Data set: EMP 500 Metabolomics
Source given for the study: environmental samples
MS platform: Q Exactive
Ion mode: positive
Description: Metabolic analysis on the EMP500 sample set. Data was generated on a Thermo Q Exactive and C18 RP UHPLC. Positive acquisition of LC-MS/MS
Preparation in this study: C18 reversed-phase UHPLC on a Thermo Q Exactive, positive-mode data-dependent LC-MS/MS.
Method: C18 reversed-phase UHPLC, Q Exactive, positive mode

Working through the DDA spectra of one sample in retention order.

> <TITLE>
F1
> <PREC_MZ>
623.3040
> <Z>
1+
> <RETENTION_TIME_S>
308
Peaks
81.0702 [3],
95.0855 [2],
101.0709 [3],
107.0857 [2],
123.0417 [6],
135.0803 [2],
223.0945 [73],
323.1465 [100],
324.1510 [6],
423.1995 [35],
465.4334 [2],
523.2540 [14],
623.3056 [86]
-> Ion formula C30H48NaO12+; adduct and structure open.
Fragment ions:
  123.0417 = C5H8NaO2+
  223.0945 = C10H16NaO4+
  323.1465 = C15H24NaO6+
  623.3056 = C30H48NaO12+ precursor

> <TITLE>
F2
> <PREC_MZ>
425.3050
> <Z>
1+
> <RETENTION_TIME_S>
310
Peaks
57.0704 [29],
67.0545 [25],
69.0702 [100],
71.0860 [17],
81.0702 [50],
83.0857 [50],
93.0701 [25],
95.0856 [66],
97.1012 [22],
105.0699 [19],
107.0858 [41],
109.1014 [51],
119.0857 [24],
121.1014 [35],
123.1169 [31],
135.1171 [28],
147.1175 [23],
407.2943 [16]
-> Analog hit: Ergosterol peroxide | CC(C)C(C)C=CC(C)C1CCC2C1(C)CCC1C23C=CC2(CC(O)CCC12C)OO3 | [M+H]+ | delta -4.0313 | -H4. That gives C28H40O3 ([M+H]+). Likely change: four fewer hydrogens (two more double bonds or rings). Treat the relationship as a lead only.
Fragment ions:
  57.0704 = C4H9+
  67.0545 = C5H7+
  69.0702 = C5H9+
  81.0702 = C6H9+
  83.0857 = C6H11+
  93.0701 = C7H9+
  95.0856 = C7H11+
  97.1012 = C7H13+
  105.0699 = C8H9+
  107.0858 = C8H11+
  109.1014 = C8H13+
  119.0857 = C9H11+
  121.1014 = C9H13+
  123.1169 = C9H15+
  135.1171 = C10H15+
  147.1175 = C11H15+
  407.2943 = C28H39O2+ loss of H2O

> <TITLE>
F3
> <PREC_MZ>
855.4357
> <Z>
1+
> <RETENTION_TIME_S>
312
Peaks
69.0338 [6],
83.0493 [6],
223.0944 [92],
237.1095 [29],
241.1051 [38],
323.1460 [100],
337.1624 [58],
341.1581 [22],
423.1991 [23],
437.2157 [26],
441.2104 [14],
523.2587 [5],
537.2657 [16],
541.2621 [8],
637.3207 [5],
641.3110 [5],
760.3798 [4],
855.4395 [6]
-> Not annotated.

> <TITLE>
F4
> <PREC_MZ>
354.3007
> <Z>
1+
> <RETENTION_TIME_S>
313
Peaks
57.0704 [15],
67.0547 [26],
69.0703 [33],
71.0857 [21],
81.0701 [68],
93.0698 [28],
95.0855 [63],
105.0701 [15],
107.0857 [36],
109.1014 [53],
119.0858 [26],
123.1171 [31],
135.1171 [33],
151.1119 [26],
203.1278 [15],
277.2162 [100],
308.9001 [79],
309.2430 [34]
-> Ion formula C21H40NO3+; adduct and structure open.
Fragment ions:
  57.0704 = C4H9+
  67.0547 = C5H7+
  69.0703 = C5H9+
  71.0857 = C5H11+
  81.0701 = C6H9+
  93.0698 = C7H9+
  95.0855 = C7H11+
  105.0701 = C8H9+
  107.0857 = C8H11+
  109.1014 = C8H13+
  119.0858 = C9H11+
  123.1171 = C9H15+
  135.1171 = C10H15+
  151.1119 = C10H15O+
  277.2162 = C18H29O2+ loss of C3H11NO
  309.2430 = C19H33O3+ loss of C2H7N

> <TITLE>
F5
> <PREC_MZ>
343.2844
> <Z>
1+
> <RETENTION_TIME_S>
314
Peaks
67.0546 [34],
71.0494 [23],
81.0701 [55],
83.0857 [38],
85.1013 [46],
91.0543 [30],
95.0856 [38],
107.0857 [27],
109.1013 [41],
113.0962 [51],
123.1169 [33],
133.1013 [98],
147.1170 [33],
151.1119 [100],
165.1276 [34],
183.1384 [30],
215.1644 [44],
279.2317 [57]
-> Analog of FA 18:1;O2; mass difference +28.0313, +C2H4. Formula C20H38O4, [M+H]+. The formula is firmer than the structure.
Fragment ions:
  67.0546 = C5H7+
  71.0494 = C4H7O+
  81.0701 = C6H9+
  83.0857 = C6H11+
  85.1013 = C6H13+
  91.0543 = C7H7+
  95.0856 = C7H11+
  107.0857 = C8H11+
  109.1013 = C8H13+
  113.0962 = C7H13O+
  123.1169 = C9H15+
  133.1013 = C10H13+
  147.1170 = C11H15+ loss of C9H24O4
  151.1119 = C10H15O+ loss of C10H24O3
  165.1276 = C11H17O+ loss of C9H22O3
  215.1644 = C12H23O3+ loss of C8H16O
  279.2317 = C18H31O2+ loss of C2H8O2

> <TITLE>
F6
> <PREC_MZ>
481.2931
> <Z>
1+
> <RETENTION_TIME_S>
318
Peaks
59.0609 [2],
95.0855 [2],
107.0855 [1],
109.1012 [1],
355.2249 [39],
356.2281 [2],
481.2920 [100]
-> Ion C28H42NaO5+, likely [M+Na]+ of C28H42O5; structure open.
Fragment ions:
  95.0855 = C7H11+
  481.2920 = C28H42NaO5+ precursor

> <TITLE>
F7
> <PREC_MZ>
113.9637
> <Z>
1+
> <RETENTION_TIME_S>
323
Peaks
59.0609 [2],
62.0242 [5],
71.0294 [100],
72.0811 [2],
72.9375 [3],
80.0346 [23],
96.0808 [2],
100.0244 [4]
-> Not annotated.

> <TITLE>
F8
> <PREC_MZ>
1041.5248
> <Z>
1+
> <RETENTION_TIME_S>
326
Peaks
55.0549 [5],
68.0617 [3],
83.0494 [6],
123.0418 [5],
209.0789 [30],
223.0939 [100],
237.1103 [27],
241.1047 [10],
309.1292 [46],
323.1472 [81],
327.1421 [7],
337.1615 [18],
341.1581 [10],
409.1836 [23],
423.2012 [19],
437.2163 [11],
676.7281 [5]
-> Unknown.

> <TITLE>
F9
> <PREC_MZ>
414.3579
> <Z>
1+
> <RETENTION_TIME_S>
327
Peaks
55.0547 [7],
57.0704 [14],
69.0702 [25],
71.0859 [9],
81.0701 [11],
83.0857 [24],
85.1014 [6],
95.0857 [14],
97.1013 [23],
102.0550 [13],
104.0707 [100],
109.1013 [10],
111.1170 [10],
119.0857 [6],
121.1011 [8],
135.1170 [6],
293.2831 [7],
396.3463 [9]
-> Ion formula C24H48NO4+; adduct and structure open. Likely class: Carboxylic acids and derivatives.
Fragment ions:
  55.0547 = C4H7+
  57.0704 = C4H9+
  69.0702 = C5H9+
  71.0859 = C5H11+
  81.0701 = C6H9+
  83.0857 = C6H11+
  85.1014 = C6H13+
  95.0857 = C7H11+
  97.1013 = C7H13+
  102.0550 = C4H8NO2+
  104.0707 = C4H10NO2+
  109.1013 = C8H13+
  111.1170 = C8H15+
  119.0857 = C9H11+
  121.1011 = C9H13+
  135.1170 = C10H15+
  293.2831 = C20H37O+ loss of C4H11NO3
  396.3463 = C24H46NO3+ loss of H2O

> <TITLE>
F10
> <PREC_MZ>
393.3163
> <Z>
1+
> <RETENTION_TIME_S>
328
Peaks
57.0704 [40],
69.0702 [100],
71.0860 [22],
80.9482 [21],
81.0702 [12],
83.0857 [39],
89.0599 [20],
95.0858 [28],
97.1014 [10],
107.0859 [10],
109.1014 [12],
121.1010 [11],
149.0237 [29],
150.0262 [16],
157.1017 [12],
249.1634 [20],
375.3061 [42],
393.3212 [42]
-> Ion formula C28H41O+; adduct and structure open.
Fragment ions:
  57.0704 = C4H9+
  69.0702 = C5H9+
  71.0860 = C5H11+
  81.0702 = C6H9+
  83.0857 = C6H11+
  95.0858 = C7H11+
  97.1014 = C7H13+
  107.0859 = C8H11+
  109.1014 = C8H13+
  121.1010 = C9H13+
  157.1017 = C12H13+
  249.1634 = C19H21+ loss of C9H20O
  375.3061 = C28H39+ loss of H2O

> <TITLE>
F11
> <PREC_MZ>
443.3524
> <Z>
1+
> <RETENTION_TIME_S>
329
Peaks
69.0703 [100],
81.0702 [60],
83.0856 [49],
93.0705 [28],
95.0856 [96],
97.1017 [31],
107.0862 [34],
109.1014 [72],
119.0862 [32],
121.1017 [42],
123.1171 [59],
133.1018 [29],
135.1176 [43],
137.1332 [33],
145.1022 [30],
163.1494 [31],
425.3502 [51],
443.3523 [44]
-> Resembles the [M+H-H2O]+ spectrum of 24(S)-hydroxycholesterol (CC(C)C(O)CCC(C)C1CCC2C3CC=C4CC(O)CCC4(C)C3CCC12C, m/z 385.3465); the precursor differs by +C2H2O2. Ion formula C29H47O3+. Treat the relationship as a lead only.
Fragment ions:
  69.0703 = C5H9+
  81.0702 = C6H9+
  83.0856 = C6H11+
  93.0705 = C7H9+
  95.0856 = C7H11+
  97.1017 = C7H13+
  107.0862 = C8H11+
  109.1014 = C8H13+
  119.0862 = C9H11+
  121.1017 = C9H13+
  123.1171 = C9H15+
  133.1018 = C10H13+
  135.1176 = C10H15+
  137.1332 = C10H17+
  145.1022 = C11H13+
  163.1494 = C12H19+
  443.3523 = C29H47O3+ precursor

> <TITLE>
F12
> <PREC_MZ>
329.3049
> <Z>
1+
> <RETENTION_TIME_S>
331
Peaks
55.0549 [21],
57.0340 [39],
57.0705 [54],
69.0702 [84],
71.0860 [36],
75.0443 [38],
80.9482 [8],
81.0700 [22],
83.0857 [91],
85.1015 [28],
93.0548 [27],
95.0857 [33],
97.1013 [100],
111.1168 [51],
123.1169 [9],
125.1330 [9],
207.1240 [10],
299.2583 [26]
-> Ion C20H41O3+, likely [M+H]+ of C20H40O3; structure open.
Fragment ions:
  55.0549 = C4H7+
  57.0340 = C3H5O+
  57.0705 = C4H9+
  69.0702 = C5H9+
  71.0860 = C5H11+
  75.0443 = C3H7O2+
  81.0700 = C6H9+
  83.0857 = C6H11+
  85.1015 = C6H13+
  93.0548 = C3H9O3+
  95.0857 = C7H11+
  97.1013 = C7H13+
  111.1168 = C8H15+
  123.1169 = C9H15+
  125.1330 = C9H17+
  299.2583 = C18H35O3+ loss of C2H6

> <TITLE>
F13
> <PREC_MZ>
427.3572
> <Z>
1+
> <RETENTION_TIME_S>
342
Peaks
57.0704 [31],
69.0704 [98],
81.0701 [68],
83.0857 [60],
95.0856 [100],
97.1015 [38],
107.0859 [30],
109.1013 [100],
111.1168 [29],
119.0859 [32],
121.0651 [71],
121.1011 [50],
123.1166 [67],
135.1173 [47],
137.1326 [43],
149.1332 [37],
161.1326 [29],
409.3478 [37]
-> Ion formula C29H47O2+; adduct and structure open. Likely class: Steroids and steroid derivatives.
Fragment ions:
  57.0704 = C4H9+
  69.0704 = C5H9+
  81.0701 = C6H9+
  83.0857 = C6H11+
  95.0856 = C7H11+
  97.1015 = C7H13+
  107.0859 = C8H11+
  109.1013 = C8H13+
  111.1168 = C8H15+
  119.0859 = C9H11+
  121.0651 = C8H9O+
  121.1011 = C9H13+
  123.1166 = C9H15+
  135.1173 = C10H15+
  137.1326 = C10H17+
  149.1332 = C11H17+
  161.1326 = C12H17+
  409.3478 = C29H45O+ loss of H2O

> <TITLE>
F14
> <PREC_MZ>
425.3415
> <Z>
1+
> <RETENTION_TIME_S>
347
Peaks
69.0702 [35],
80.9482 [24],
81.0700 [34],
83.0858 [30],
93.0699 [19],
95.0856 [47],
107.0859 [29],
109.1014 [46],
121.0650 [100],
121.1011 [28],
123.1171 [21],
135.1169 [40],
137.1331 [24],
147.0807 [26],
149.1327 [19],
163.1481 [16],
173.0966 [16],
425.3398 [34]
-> Ion C29H45O2+, likely [M+H]+ of C29H44O2; structure open.
Fragment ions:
  69.0702 = C5H9+
  81.0700 = C6H9+
  83.0858 = C6H11+
  93.0699 = C7H9+
  95.0856 = C7H11+
  107.0859 = C8H11+
  109.1014 = C8H13+
  121.0650 = C8H9O+
  121.1011 = C9H13+
  123.1171 = C9H15+
  135.1169 = C10H15+
  137.1331 = C10H17+
  147.0807 = C10H11O+
  149.1327 = C11H17+
  163.1481 = C12H19+
  173.0966 = C12H13O+
  425.3398 = C29H45O2+ precursor
